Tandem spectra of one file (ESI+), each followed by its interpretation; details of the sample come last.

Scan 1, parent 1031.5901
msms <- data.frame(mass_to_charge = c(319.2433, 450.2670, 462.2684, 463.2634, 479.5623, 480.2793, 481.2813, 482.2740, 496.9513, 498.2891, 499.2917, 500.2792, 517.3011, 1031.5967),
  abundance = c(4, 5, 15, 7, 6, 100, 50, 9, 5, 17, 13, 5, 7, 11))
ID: The ion is C52H91N2O14S2+. (p = 1.00). RT = 4.4 min.
Candidates for C26H45NO7S [2M+H]+, with the chance of each: taurohyocholic acid, CC(CCC(=O)NCCS(=O)(=O)O)C1CCC2C3C(O)C(O)C4CC(O)CCC4(C)C3CCC12C 0.30 | none of these 0.70
Peaks: 500.2792: C32H38NO4+ | 1031.5967: C52H91N2O14S2+ (precursor)

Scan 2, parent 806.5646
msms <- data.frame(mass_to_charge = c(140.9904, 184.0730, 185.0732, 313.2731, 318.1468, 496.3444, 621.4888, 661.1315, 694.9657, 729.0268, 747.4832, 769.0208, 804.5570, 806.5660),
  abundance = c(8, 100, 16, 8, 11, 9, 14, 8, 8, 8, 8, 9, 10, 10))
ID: [M+H]+ of PC 38:6, C46H80NO8P (rule-based lipid annotation). RT = 7.1 min.
Peaks: 184.0730: C5H15NO4P+ | 313.2731: C19H37O3+ | 318.1468: C14H25NO5P+ | 496.3444: C31H46NO4+ | 806.5660: C46H81NO8P+ (precursor)

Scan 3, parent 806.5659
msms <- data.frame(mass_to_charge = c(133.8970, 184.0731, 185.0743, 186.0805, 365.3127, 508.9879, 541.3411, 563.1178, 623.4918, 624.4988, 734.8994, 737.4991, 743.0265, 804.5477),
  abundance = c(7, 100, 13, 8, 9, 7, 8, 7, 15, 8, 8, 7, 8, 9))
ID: Fragments are those of a phosphatidylcholine. Mass fits PC 38:6, C46H80NO8P, as [M+H]+. RT = 7.1 min.
Peaks: 184.0731: C5H15NO4P+

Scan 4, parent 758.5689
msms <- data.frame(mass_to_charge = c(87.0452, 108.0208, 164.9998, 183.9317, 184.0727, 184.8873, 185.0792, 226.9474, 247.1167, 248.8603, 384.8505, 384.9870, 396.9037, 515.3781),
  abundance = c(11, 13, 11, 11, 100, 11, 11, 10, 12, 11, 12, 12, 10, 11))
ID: PC 34:2, C42H80NO8P, [M+H]+; phosphatidylcholine by its class-specific fragments. RT = 12.1 min.
Peaks: 184.0727: C5H15NO4P+

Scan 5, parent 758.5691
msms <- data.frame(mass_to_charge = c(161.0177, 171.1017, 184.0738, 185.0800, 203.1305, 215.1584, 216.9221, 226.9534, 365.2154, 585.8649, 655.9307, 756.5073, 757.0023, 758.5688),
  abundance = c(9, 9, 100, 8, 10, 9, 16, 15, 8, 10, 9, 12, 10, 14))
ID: phosphatidylcholine; PC 34:2; C42H80NO8P; [M+H]+. RT = 12.2 min.
Peaks: 171.1017: C9H15O3+ | 184.0738: C5H15NO4P+ | 203.1305: C13H17NO+• | 758.5688: C42H81NO8P+ (precursor)

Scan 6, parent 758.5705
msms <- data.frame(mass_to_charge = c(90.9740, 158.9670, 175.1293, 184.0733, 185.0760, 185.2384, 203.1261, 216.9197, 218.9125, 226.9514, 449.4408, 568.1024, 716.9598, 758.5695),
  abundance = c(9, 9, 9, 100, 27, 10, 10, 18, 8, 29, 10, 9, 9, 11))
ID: Fragments are those of a phosphatidylcholine. Mass fits PC 34:2, C42H80NO8P, as [M+H]+. RT = 12.6 min.
Peaks: 184.0733: C5H15NO4P+ | 758.5695: C42H81NO8P+ (precursor)

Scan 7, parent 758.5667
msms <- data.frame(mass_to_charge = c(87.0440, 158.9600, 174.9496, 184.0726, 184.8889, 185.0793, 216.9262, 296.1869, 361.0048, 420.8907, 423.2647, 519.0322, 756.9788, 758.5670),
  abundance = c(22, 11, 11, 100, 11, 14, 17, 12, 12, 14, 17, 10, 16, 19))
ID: PC 34:2, C42H80NO8P, [M+H]+; phosphatidylcholine by its class-specific fragments. RT = 12.6 min.
Peaks: 87.0440: C4H7O2+ | 184.0726: C5H15NO4P+ | 296.1869: C16H26NO4+ | 758.5670: C42H81NO8P+ (precursor)

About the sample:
Source: Mus musculus
Acquired on: maXis
Study design: Metabolomes of organs from germ-free and specific pathogen free female mice were profiled to see how the microbiota shapes the chemistry of many body sites. Tissues were extracted with ethanol-water or methanol-water, with blanks and pooled mixes included.
This injection: extract: ethanol-water (9:1); method: extraction ethanol-water (9:1); C18 positive ESI; genotype: germ free; sex: female; health: healthy
Study: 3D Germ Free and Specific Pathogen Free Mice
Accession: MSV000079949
